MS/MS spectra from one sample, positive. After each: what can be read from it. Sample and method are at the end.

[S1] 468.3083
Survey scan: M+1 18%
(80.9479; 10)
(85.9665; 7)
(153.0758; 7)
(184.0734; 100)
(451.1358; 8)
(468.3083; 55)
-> The ion is C22H47NO7P+. Class: Glycerophospholipids. Retention 175 s. Collision energy 21.
Assigned peaks: 468.3083 precursor; 184.0734 C5H15NO4P+

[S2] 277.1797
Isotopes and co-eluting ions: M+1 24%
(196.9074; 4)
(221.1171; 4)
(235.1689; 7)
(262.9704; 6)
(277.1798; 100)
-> The ion is C17H25O3+. Retention 178 s. Collision energy 21.
Assigned peaks: 277.1798 precursor; 235.1689 C15H23O2+ loss of C2H2O; 221.1171 C13H17O3+ loss of C4H8

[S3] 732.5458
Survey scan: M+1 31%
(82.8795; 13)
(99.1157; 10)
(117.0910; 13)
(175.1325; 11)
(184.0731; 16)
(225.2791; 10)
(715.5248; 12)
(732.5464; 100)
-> Unknown. Retention 179 s. Collision energy 21.

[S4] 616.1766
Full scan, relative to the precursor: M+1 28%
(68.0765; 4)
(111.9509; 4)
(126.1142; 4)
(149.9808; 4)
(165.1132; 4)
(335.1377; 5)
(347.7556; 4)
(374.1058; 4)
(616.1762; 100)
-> Not annotated. Retention 179 s. Collision energy 21.

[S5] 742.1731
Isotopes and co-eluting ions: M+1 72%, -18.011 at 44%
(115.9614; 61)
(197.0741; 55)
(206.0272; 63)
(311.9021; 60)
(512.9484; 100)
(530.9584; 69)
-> No annotation. Retention 181 s. Collision energy 21.

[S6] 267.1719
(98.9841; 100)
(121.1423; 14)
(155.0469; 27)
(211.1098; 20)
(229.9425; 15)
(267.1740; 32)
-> Best structure, with high confidence: Tributyl phosphate, CCCCOP(=O)(OCCCC)OCCCC (C12H27O4P, [M+H]+). Class: Organic phosphoric acids and derivatives. Retention 184 s. Collision energy 21.
Assigned peaks: 267.1740 precursor; 211.1098 C8H20O4P+ from *OP(=O)(OCCCC)OCCCC; 155.0469 C4H12O4P+ loss of C8H16; 98.9841 H4O4P+ loss of C12H24
Candidates for C12H27O4P [M+H]+, with the chance of each: 90% Tributyl phosphate, CCCCOP(=O)(OCCCC)OCCCC; 10% none of these

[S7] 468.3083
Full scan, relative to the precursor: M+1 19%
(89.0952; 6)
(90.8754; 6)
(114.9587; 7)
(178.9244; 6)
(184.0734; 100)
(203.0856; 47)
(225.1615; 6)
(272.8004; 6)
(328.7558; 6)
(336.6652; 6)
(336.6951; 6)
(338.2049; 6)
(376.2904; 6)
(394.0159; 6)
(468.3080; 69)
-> The ion is C22H47NO7P+. Class: Glycerophospholipids. Retention 185 s. Collision energy 21.
Assigned peaks: 468.3080 precursor; 225.1615 C10H26O3P+; 184.0734 C5H15NO4P+; 114.9587 C3O3P+; 89.0952 C5H13O+

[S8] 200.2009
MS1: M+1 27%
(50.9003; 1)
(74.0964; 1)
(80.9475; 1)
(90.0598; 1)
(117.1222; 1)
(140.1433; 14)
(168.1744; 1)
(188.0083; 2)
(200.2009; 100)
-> The ion is C12H26NO+. Retention 186 s. Collision energy 21.
Assigned peaks: 200.2009 precursor; 168.1744 C11H22N+ loss of CH4O; 140.1433 C9H18N+ loss of C3H8O; 74.0964 C4H12N+ loss of C8H14O

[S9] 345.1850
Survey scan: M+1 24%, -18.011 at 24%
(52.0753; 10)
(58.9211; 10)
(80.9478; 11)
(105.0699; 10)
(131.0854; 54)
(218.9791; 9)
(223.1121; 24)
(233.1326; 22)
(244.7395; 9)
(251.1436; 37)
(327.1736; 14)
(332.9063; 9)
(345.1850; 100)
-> Best ion formula, uncertain: C24H25O2+. Retention 188 s. Collision energy 21.
Assigned peaks: 345.1850 precursor; 327.1736 C24H23O+ loss of H2O; 251.1436 C18H19O+ loss of C6H6O; 233.1326 C18H17+ loss of C6H8O2; 223.1121 C16H15O+ loss of C8H10O; 131.0854 C10H11+; 105.0699 C8H9+

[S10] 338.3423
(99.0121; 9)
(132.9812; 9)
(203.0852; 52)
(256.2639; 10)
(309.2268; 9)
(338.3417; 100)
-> No confident match or formula. Retention 191 s. Collision energy 21.

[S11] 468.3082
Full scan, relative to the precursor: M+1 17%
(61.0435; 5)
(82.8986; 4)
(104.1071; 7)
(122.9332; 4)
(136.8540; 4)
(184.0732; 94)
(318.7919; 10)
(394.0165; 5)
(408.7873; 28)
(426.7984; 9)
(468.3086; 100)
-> [M+H]+ of LPC 14:0, C22H46NO7P (rule-based lipid annotation). Retention 193 s. Collision energy 21.
Assigned peaks: 468.3086 precursor; 184.0732 C5H15NO4P+; 104.1071 C5H14NO+

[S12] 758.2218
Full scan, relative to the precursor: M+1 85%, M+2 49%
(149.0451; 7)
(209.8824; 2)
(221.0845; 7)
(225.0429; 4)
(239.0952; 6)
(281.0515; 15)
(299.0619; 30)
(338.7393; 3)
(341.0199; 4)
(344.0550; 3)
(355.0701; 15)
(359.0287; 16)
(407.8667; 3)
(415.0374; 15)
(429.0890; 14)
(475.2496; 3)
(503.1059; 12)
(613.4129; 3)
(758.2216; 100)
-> Not annotated. Retention 194 s. Collision energy 21.

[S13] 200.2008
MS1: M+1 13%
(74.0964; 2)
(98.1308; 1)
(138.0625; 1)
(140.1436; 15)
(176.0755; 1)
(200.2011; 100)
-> The ion is C12H26NO+. Retention 194 s. Collision energy 21.
Assigned peaks: 200.2011 precursor; 140.1436 C9H18N+ loss of C3H8O; 74.0964 C4H12N+ loss of C8H14O

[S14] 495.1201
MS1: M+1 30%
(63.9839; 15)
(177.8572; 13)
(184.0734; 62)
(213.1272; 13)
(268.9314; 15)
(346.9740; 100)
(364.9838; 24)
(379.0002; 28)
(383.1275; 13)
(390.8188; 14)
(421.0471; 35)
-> No confident match or formula. Retention 195 s. Collision energy 21.

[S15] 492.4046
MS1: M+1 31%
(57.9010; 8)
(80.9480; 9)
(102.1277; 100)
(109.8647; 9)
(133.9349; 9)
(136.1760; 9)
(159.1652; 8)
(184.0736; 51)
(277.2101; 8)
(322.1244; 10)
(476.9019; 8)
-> No confident match or formula. Retention 203 s. Collision energy 21.

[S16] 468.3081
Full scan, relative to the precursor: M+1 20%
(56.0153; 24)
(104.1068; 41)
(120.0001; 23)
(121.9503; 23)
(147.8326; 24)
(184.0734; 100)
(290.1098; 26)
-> LPC 14:0, C22H46NO7P, [M+H]+; lysophosphatidylcholine by its class-specific fragments. Retention 203 s. Collision energy 21.
Assigned peaks: 184.0734 C5H15NO4P+; 104.1068 C5H14NO+

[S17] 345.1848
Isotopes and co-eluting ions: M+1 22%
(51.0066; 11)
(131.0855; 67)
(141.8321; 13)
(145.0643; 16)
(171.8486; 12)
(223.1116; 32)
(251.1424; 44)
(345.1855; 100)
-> Best ion formula, uncertain: C24H25O2+. Retention 206 s. Collision energy 21.
Assigned peaks: 345.1855 precursor; 251.1424 C18H19O+ loss of C6H6O; 223.1116 C16H15O+ loss of C8H10O; 145.0643 C10H9O+; 131.0855 C10H11+

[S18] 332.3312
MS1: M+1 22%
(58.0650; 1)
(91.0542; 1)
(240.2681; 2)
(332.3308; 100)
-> Benzyl-dimethyl-tetradecylammonium, CCCCCCCCCCCCCC[N+](C)(C)Cc1ccccc1 or a close isomer (C23H42N, [M]+). Class: Benzene and substituted derivatives. Retention 209 s. Collision energy 21.
Assigned peaks: 332.3308 precursor; 240.2681 C16H34N+ loss of C7H8; 91.0542 C7H7+; 58.0650 C3H8N+
Candidates for C23H42N [M]+, with the chance of each: 48% Benzyl-dimethyl-tetradecylammonium, CCCCCCCCCCCCCC[N+](C)(C)Cc1ccccc1; 52% none of these

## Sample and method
Organism or sample type: Homo sapiens; human cytomegalovirus
MS platform: Thermo Orbitrap Exploris 240
Preparation in this study: Cells scraped in cold 50% methanol, two chloroform extractions, dried under nitrogen, resuspended in chloroform:methanol:isopropanol 1:1:1. Reversed-phase Kinetex C18 LC, Orbitrap Exploris 240, positive mode.
Dose: 100 ug/mL
Time: 72 hours post infection
Treatment: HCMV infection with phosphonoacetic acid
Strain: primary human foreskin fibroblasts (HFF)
Material: cultured primary fibroblast cells
Method: positive mode, reversed phase C18
Project: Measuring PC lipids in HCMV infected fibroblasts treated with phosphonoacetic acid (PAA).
